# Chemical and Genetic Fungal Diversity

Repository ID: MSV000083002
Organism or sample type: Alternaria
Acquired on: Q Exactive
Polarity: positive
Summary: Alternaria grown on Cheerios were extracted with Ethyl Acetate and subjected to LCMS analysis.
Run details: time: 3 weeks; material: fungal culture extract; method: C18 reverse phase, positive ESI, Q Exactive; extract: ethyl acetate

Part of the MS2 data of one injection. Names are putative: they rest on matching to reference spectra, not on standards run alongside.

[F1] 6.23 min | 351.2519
large: m/z 71.0854 [C5H11+] / 81.0697 [C6H9+] / 93.0697 [C7H9+] / 95.0853 [C7H11+] / 99.0802 [C6H11O+] / 135.1165 [C10H15+] / 151.1113 [C10H15O+] / 179.1426 [C12H19O+] / 277.2155 [C18H29O2+ (loss of C3H6O2)] / 334.3097 / 351.2510 [C21H35O4+ precursor]
medium: m/z 67.0542 [C5H7+] / 72.0807 / 107.0853 [C8H11+]
Annotation: Ion formula C21H35O4+; adduct and structure open. Confidence 1.00.

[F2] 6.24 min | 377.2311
large: m/z 123.0437 [C7H7O2+] / 205.1582 [C14H21O+] / 237.1843 [C15H25O2+] / 377.2308 [C22H33O5+ precursor]
medium: m/z 81.0697 [C6H9+] / 95.0489 [C6H7O+] / 95.0853 [C7H11+] / 107.0852 [C8H11+] / 141.0543 [C7H9O3+] / 281.1891 [C20H25O+ (loss of C2H8O4)] / 309.1840 [C21H25O2+ (loss of CH8O3)] / 327.1946 [C21H27O3+ (loss of CH6O2)] / 345.2049 [C21H29O4+ (loss of CH4O)] / 359.2205 [C22H31O4+ (loss of H2O)]
Annotation: Ion formula C22H33O5+; adduct and structure open. Confidence 1.00.

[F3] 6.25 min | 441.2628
large: m/z 267.1737 [C19H23O+] / 441.2616 [C27H37O5+ precursor]
medium: m/z 59.0493 [C3H7O+] / 99.0438 [C5H7O2+] / 131.0852 [C10H11+] / 173.0957 [C12H13O+] / 287.1634 [C18H23O3+] / 423.2473
small: m/z 107.0852 [C8H11+] / 127.0386 [C6H7O3+] / 161.0957 [C11H13O+] / 173.1531 [C10H21O2+] / 268.1775 / 395.2565 [C26H35O3+ (loss of CH2O2)]
Annotation: Ion formula C27H37O5+; adduct and structure open. Confidence 1.00.

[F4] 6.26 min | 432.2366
large: m/z 102.0547 [C4H8NO2+] / 295.1683 [C20H23O2+] / 414.2264 [C24H32NO5+ (loss of H2O)] / 432.2369 [C24H34NO6+ precursor]
medium: m/z 74.0599 [C3H8NO+] / 120.0652 [C4H10NO3+] / 267.1736 [C19H23O+] / 271.2049 [C19H27O+] / 277.1580 / 287.1997 [C19H27O2+] / 313.1790 [C20H25O3+] / 386.2313 [C23H32NO4+ (loss of CH2O2)] / 396.2157 [C24H30NO4+ (loss of 2 H2O)] / 413.2948
Annotation: Ion formula C24H34NO6+; adduct and structure open. Confidence 0.98.

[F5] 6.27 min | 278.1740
large: m/z 278.1744 [C16H24NO3+ precursor]
medium: m/z 81.0697 [C6H9+] / 95.0853 [C7H11+] / 140.0339 [C6H6NO3+] / 219.0648
small: m/z 67.0542 [C5H7+] / 93.0697 [C7H9+] / 107.0853 [C8H11+] / 109.1010 [C8H13+] / 121.1009 [C9H13+] / 135.1165 [C10H15+] / 154.0494 [C7H8NO3+] / 217.0854 / 261.0750
Annotation: C16H24NO3+; most likely C16H23NO3 as [M+H]+. No structure assigned. Confidence 0.97.
Structure candidates for C16H23NO3 [M+H]+, most likely first: Cordypyridone B, C=CC1(C)CC(C)CC(C)C1c1c(O)ccn(O)c1=O (0.18) | CC1CC(C)C2c3c(ccn(O)c3=O)OC(C)C2(C)C1 (0.08) | Asperpyridone A, COn1ccc2c(c1=O)C1C(C)CC(C)CC1C(C)O2 (0.04) | Hypocrellutin A, CC1CC(C)C2c3c(ccn(O)c3=O)OC(C)(C1)C2C (0.04) | Methyl pyridoxatin, C=CC1CC(C)CC(C)C1c1c(O)ccn(OC)c1=O (0.03) | other (0.63)

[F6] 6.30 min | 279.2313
large: m/z 67.0542 [C5H7+] / 81.0697 [C6H9+] / 95.0853 [C7H11+] / 109.1010 [C8H13+]
medium: m/z 121.1009 [C9H13+] / 123.1165 [C9H15+] / 137.1322 [C10H17+] / 149.0230 / 219.0650 / 261.0753 / 279.2308 [C18H31O2+ precursor]
small: m/z 83.0853 [C6H11+] / 217.0853 / 243.0646
Annotation: Ion formula C18H31O2+; adduct and structure open. Confidence 1.00.

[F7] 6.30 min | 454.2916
large: m/z 313.2728 [C19H37O3+]
medium: m/z 57.0701 [C4H9+] / 71.0854 [C5H11+] / 95.0853 [C7H11+] / 314.2763
small: m/z 57.0336 / 69.0698 [C5H9+] / 81.0697 [C6H9+] / 83.0853 [C6H11+] / 85.1010 [C6H13+] / 109.1009 [C8H13+] / 175.1226 / 266.1104 / 282.2784 [C18H36NO+]
Annotation: Lipid: LPE 16:0 (C21H44NO7P, [M+H]+).

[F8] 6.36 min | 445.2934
large: m/z 253.1945 [C19H25+] / 271.2051 [C19H27O+] / 390.0703 / 427.0582 / 427.2821 [C27H39O4+ (loss of H2O)] / 445.2916 [C27H41O5+ precursor]
medium: m/z 97.0646 [C6H9O+] / 269.1895 [C19H25O+] / 270.1928 / 298.0515 / 342.0420 / 370.0366 / 381.0529 / 409.2720 [C27H37O3+ (loss of 2 H2O)]
Annotation: C27H41O5+; most likely C27H40O5 as [M+H]+. No structure assigned. Confidence 0.95.

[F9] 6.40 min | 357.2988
large: m/z 67.0542 [C5H7+] / 69.0698 [C5H9+] / 81.0697 [C6H9+] / 83.0853 [C6H11+] / 95.0853 [C7H11+] / 97.1010 [C7H13+] / 109.1009 [C8H13+] / 121.1009 [C9H13+] / 135.1165 [C10H15+] / 149.1320 [C11H17+] / 247.2415 [C18H31+] / 265.2520 [C18H33O+ (loss of C3H8O3)] / 339.2884 [C21H39O3+ (loss of H2O)]
medium: m/z 107.0853 [C8H11+]
Annotation: C21H40O4, seen as [M+H]+: MG 18:1.

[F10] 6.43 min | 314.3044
large: m/z 296.2937 [C19H38NO+ (loss of H2O)]
medium: m/z 100.0754 / 297.2972 / 314.3050 [C19H40NO2+ precursor]
small: m/z 57.0700 [C4H9+] / 71.0854 [C5H11+] / 81.0697 / 85.1009 [C6H13+] / 86.0598 [C4H8NO+] / 95.0853 / 250.2525 / 268.2628 / 272.2362 / 273.0752
Annotation: Level 3: related to SPB 18:0;O, with +CO (+27.9949 Da). 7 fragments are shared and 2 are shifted. That gives C19H39NO2 ([M+H]+). The scaffold is a hypothesis.

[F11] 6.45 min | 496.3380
large: m/z 104.1067 [C5H14NO+] / 184.0729 [C5H15NO4P+]
medium: m/z 86.0962 [C5H12N+] / 496.3383 [C24H51NO7P+ precursor]
small: m/z 60.0809 [C3H10N+] / 124.9995 [C2H6O4P+] / 185.0765 / 198.1120 [C10H16NO3+] / 313.2727 / 478.3279 [C24H49NO6P+ (loss of H2O)]
Annotation: lysophosphatidylcholine; LPC 16:0; C24H50NO7P; [M+H]+.

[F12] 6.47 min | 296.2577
large: m/z 57.0701 [C4H9+] / 62.0601 [C2H8NO+] / 67.0542 [C5H7+] / 71.0854 [C5H11+] / 81.0697 [C6H9+] / 95.0853 [C7H11+] / 109.1009 [C8H13+] / 121.1009 [C9H13+] / 141.1271 [C9H17O+] / 279.2310 [C18H31O2+ (loss of NH3)] / 296.2578 [C18H34NO2+ precursor]
medium: m/z 93.0697 [C7H9+] / 123.1166 [C9H15+] / 135.1166 [C10H15+]
Annotation: Level 3: NAE 16:2 | C18H33NO2 | [M+H]+.

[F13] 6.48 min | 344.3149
large: m/z 60.0445 [C2H6NO+] / 88.0755 [C4H10NO+] / 282.2784 [C18H36NO+ (loss of C2H6O2)] / 300.2888 [C18H38NO2+ (loss of C2H4O)] / 344.3149 [C20H42NO3+ precursor]
small: m/z 83.0854 [C6H11+] / 95.0854 [C7H11+] / 109.1010 [C8H13+] / 252.2680 [C17H34N+ (loss of C3H8O3)] / 264.2679 [C18H34N+ (loss of C2H8O3)] / 270.2786 [C17H36NO+ (loss of C3H6O2)] / 283.2823 / 301.2923 / 326.3046 [C20H40NO2+ (loss of H2O)]
Annotation: C20H42NO3+; most likely C20H41NO3 as [M+H]+. No structure assigned. Confidence 0.70.
Structure candidates for C20H41NO3 [M+H]+, most likely first: 4-(hydroxymethyl)-2-methyl-6-tetradecyl-1,3-oxazinan-5-ol, CCCCCCCCCCCCCCC1OC(C)NC(CO)C1O (0.39) | other (0.61)

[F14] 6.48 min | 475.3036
large: m/z 69.0698 [C5H9+] / 95.0853 [C7H11+] / 107.0854 [C8H11+] / 147.1165 [C11H15+] / 229.1948 [C17H25+] / 378.0498 / 420.0962 / 434.1124 / 475.3047 [C28H43O6+ precursor]
medium: m/z 83.0854 [C6H11+] / 119.0853 [C9H11+] / 121.1010 [C9H13+] / 123.1165 [C9H15+] / 457.2937 [C28H41O5+ (loss of H2O)]
Annotation: Ion formula C28H43O6+; adduct and structure open. Confidence 0.99.

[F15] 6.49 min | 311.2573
large: m/z 67.0542 [C5H7+] / 69.0698 [C5H9+] / 81.0697 [C6H9+] / 93.0697 [C7H9+] / 95.0853 [C7H11+] / 107.0853 [C8H11+] / 109.1009 [C8H13+] / 121.1009 [C9H13+] / 135.1165 [C10H15+] / 149.0957 [C10H13O+] / 261.2207 [C18H29O+ (loss of CH6O2)]
medium: m/z 131.0853 [C10H11+] / 219.2101 [C16H27+ (loss of C3H8O3)] / 243.2101 [C18H27+ (loss of CH8O3)]
Annotation: Ion formula C19H35O3+; adduct and structure open. Confidence 1.00.

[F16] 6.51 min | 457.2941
large: m/z 69.0698 [C5H9+] / 81.0697 [C6H9+] / 95.0854 [C7H11+] / 107.0854 [C8H11+] / 119.0853 [C9H11+] / 133.1008 [C10H13+] / 147.1165 [C11H15+] / 161.1321 [C12H17+] / 203.1790 [C15H23+] / 457.2924 [C28H41O5+ precursor]
medium: m/z 109.1009 [C8H13+] / 121.1011 [C9H13+] / 135.1167 [C10H15+] / 439.2814
Annotation: Ion formula C28H41O5+; adduct and structure open. Confidence 0.99.

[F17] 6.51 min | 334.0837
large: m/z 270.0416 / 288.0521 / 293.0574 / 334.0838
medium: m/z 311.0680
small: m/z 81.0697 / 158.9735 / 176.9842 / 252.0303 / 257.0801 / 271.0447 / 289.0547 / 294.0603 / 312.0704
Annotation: Unknown.

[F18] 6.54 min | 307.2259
large: m/z 109.0646 [C7H9O+] / 137.0594 [C8H9O2+] / 165.1270 [C11H17O+] / 307.2263 [C19H31O3+ precursor]
medium: m/z 67.0542 [C5H7+] / 79.0541 [C6H7+] / 81.0333 [C5H5O+] / 81.0697 [C6H9+] / 83.0853 [C6H11+] / 95.0490 [C6H7O+] / 95.0853 [C7H11+] / 105.0697 [C8H9+] / 107.0852 [C8H11+] / 275.1999 [C18H27O2+ (loss of CH4O)]
Annotation: Ion formula C19H31O3+; adduct and structure open. Confidence 1.00.

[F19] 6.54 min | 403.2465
large: m/z 95.0489 [C6H7O+] / 109.1010 [C8H13+] / 123.0437 [C7H7O2+] / 155.0699 [C8H11O3+] / 343.2256 [C22H31O3+ (loss of C2H4O2)]
medium: m/z 81.0697 [C6H9+] / 119.0853 [C9H11+] / 133.1009 [C10H13+] / 145.1008 [C11H13+] / 147.1164 [C11H15+] / 175.1113 [C12H15O+] / 187.1477 [C14H19+] / 189.1633 [C14H21+] / 235.1319 [C14H19O3+]
Annotation: C24H35O5+; most likely C24H34O5 as [M+H]+. No structure assigned. Confidence 0.80.

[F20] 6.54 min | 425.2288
large: m/z 365.2076 [C22H30NaO3+ (loss of C2H4O2)] / 425.2280 [C24H34NaO5+ precursor]
medium: m/z 177.0518 [C8H10NaO3+] / 271.1662 [C16H24NaO2+]
small: m/z 69.0698 [C5H9+] / 81.0697 [C6H9+] / 83.0102 [C2H4NaO2+] / 95.0853 [C7H11+] / 109.1009 [C8H13+] / 173.0958 [C12H13O+] / 269.1892 [C19H25O+] / 272.1696 / 366.2109 / 407.2987
Annotation: C24H34NaO5+; most likely C24H34O5 as [M+Na]+. No structure assigned. Confidence 0.97.

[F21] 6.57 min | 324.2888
large: m/z 62.0601 [C2H8NO+]
medium: m/z 81.0697 [C6H9+] / 95.0853 [C7H11+] / 307.2621 [C20H35O2+ (loss of NH3)] / 324.2887 [C20H38NO2+ precursor]
small: m/z 55.0545 / 67.0542 [C5H7+] / 69.0698 [C5H9+] / 83.0853 / 93.0697 / 109.1009 [C8H13+] / 121.1009 / 123.1165 / 308.2655
Annotation: Lipid NAE 18:2 (C20H37NO2, [M+H]+); chains and positions are not fixed. Confidence 0.96.

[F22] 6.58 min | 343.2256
large: m/z 109.1010 [C8H13+]
medium: m/z 60.0445 / 67.0542 [C5H7+] / 88.0755 / 95.0489 [C6H7O+] / 123.0437 [C7H7O2+] / 145.1008 [C11H13+] / 147.1165 [C11H15+] / 155.0699 [C8H11O3+] / 187.1478 [C14H19+] / 189.1633 [C14H21+] / 282.2783 / 293.1890 [C21H25O+ (loss of CH6O2)] / 343.2260 [C22H31O3+ precursor]
Annotation: Ion formula C22H31O3+; adduct and structure open. Confidence 1.00.

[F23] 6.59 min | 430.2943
large: m/z 214.1069 [C10H16NO4+] / 271.2050 / 412.2850 [C26H38NO3+ (loss of H2O)]
medium: m/z 161.1321 [C12H17+] / 170.1171 [C9H16NO2+] / 182.1171 [C10H16NO2+] / 213.1632 [C16H21+] / 231.1738 [C16H23O+] / 253.1944 / 269.1894 / 394.2737 [C26H36NO2+ (loss of 2 H2O)] / 411.2881 / 413.3006 / 430.2977 [C26H40NO4+ precursor]
Annotation: Level 3: C26H39NO4 | [M+H]+ | n1(C)c(O)c(C(=O)C2C3C(C)CC(C)CC3C=CC2C2(C)OC2C)c(O)c1C(C)CC or isomer

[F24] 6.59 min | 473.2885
large: m/z 147.1164 [C11H15+] / 299.1996 [C20H27O2+] / 473.2862 [C28H41O6+ precursor]
medium: m/z 99.0438 [C5H7O2+] / 111.0802 [C7H11O+] / 137.0594 [C8H9O2+] / 161.1320 [C12H17+] / 300.2030 / 455.2751
small: m/z 97.0646 [C6H9O+] / 127.0386 [C6H7O3+] / 267.1733 [C19H23O+] / 271.2050 [C19H27O+] / 281.1893 [C20H25O+]
Annotation: Ion formula C28H41O6+; adduct and structure open. Confidence 0.99.

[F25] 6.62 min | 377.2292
large: m/z 377.2287 [C20H34NaO5+ precursor]
medium: m/z 279.1559 [C14H24NaO4+ (loss of C6H10O)]
small: m/z 57.0701 / 69.0699 [C5H9+] / 83.0854 [C6H11+] / 109.1009 / 157.1011 / 177.0880 [C9H14NaO2+] / 207.0990 [C10H16NaO3+] / 261.1456 [C14H22NaO3+] / 280.1583 / 313.1786 / 335.1885 / 337.2043
Annotation: C20H34NaO5+; most likely C20H34O5 as [M+Na]+. No structure assigned. Confidence 0.92.
Structure candidates for C20H34O5 [M+Na]+, most likely first: CCC1OC(=O)C(C)=CC(C)C(O)C(C)CCC(=O)C(C)C(O)C1C (0.07) | CCC1OC(=O)C(C)C(O)C(C)C(O)C(C)CCC(=O)C(C)=CC1C (0.06) | other (0.87)

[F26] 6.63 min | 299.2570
large: m/z 69.0698 [C5H9+] / 81.0697 [C6H9+] / 83.0853 [C6H11+] / 95.0853 [C7H11+] / 97.1010 [C7H13+] / 109.1009 [C8H13+] / 111.1165 [C8H15+] / 259.0581
medium: m/z 55.0544 [C4H7+] / 57.0701 [C4H9+] / 67.0542 [C5H7+] / 121.1009 [C9H13+] / 245.2258 [C18H29+ (loss of 3 H2O)] / 263.2364 [C18H31O+ (loss of 2 H2O)]
Annotation: Ion formula C18H35O3+; adduct and structure open. Confidence 1.00.

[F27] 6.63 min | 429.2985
large: m/z 269.1893 [C19H25O+]
medium: m/z 85.0646 [C5H9O+] / 97.0646 [C6H9O+] / 173.1320 [C13H17+] / 214.1068 / 270.1928 / 353.2465 [C24H33O2+ (loss of C3H8O2)] / 411.2881 [C27H39O3+ (loss of H2O)] / 412.2850 / 429.2983 [C27H41O4+ precursor]
small: m/z 109.0645 [C7H9O+] / 113.0594 [C6H9O2+] / 145.1008 [C11H13+] / 161.1320 [C12H17+]
Annotation: Ion formula C27H41O4+; adduct and structure open. Class: Steroids and steroid derivatives. Confidence 1.00.

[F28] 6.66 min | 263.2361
large: m/z 67.0542 [C5H7+] / 81.0697 [C6H9+] / 95.0853 [C7H11+] / 109.1010 [C8H13+] / 245.2259 [C18H29+ (loss of H2O)] / 263.2362 [C18H31O+ precursor]
medium: m/z 107.0852 [C8H11+] / 121.1009 [C9H13+] / 123.1166 [C9H15+] / 124.0390 / 133.1009 [C10H13+] / 135.1165 [C10H15+] / 147.1165 [C11H15+] / 149.1322 [C11H17+]
Annotation: Ion formula C18H31O+; adduct and structure open. Class: Fatty Acyls. Confidence 1.00. Possibly an in-source product of F26.

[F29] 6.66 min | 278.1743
large: m/z 278.1743 [C16H24NO3+ precursor]
medium: m/z 67.0542 [C5H7+] / 81.0697 [C6H9+] / 93.0697 [C7H9+] / 95.0853 [C7H11+] / 135.1165 [C10H15+] / 140.0339 [C6H6NO3+]
small: m/z 79.0540 [C6H7+] / 107.0852 [C8H11+] / 109.1009 [C8H13+] / 121.1009 [C9H13+] / 179.1425 [C12H19O+ (loss of C4H5NO2)] / 219.0649 / 236.1721
Annotation: C16H24NO3+; most likely C16H23NO3 as [M+H]+. No structure assigned. Confidence 0.97.
Structure candidates for C16H23NO3 [M+H]+, most likely first: Cordypyridone B, C=CC1(C)CC(C)CC(C)C1c1c(O)ccn(O)c1=O (0.18) | CC1CC(C)C2c3c(ccn(O)c3=O)OC(C)C2(C)C1 (0.08) | Asperpyridone A, COn1ccc2c(c1=O)C1C(C)CC(C)CC1C(C)O2 (0.04) | Hypocrellutin A, CC1CC(C)C2c3c(ccn(O)c3=O)OC(C)(C1)C2C (0.04) | Methyl pyridoxatin, C=CC1CC(C)CC(C)C1c1c(O)ccn(OC)c1=O (0.03) | other (0.63)

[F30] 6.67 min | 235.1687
large: m/z 235.1686 [C15H23O2+ precursor]
medium: m/z 57.0700 [C4H9+] / 179.1062 [C11H15O2+ (loss of C4H8)]
small: m/z 123.0437 [C7H7O2+] / 161.0955 [C11H13O+ (loss of C4H10O)] / 174.0669 / 175.0749 / 180.1092 / 185.0593 / 189.0905 / 191.0698 / 217.0853
Annotation: C15H23O2+; most likely C15H22O2 as [M+H]+. No structure assigned. Confidence 0.96.
Structure candidates for C15H22O2 [M+H]+, most likely first: 3,5-Ditert-butyl-4-hydroxybenzaldehyde, CC(C)(C)c1cc(C=O)cc(C(C)(C)C)c1O (0.38) | 3,5-Di-tert-butylsalicylaldehyde, CC(C)(C)c1cc(C=O)c(O)c(C(C)(C)C)c1 (0.19) | 3,5-Di-tert-butylbenzoic acid, CC(C)(C)c1cc(C(=O)O)cc(C(C)(C)C)c1 (0.04) | other (0.39)
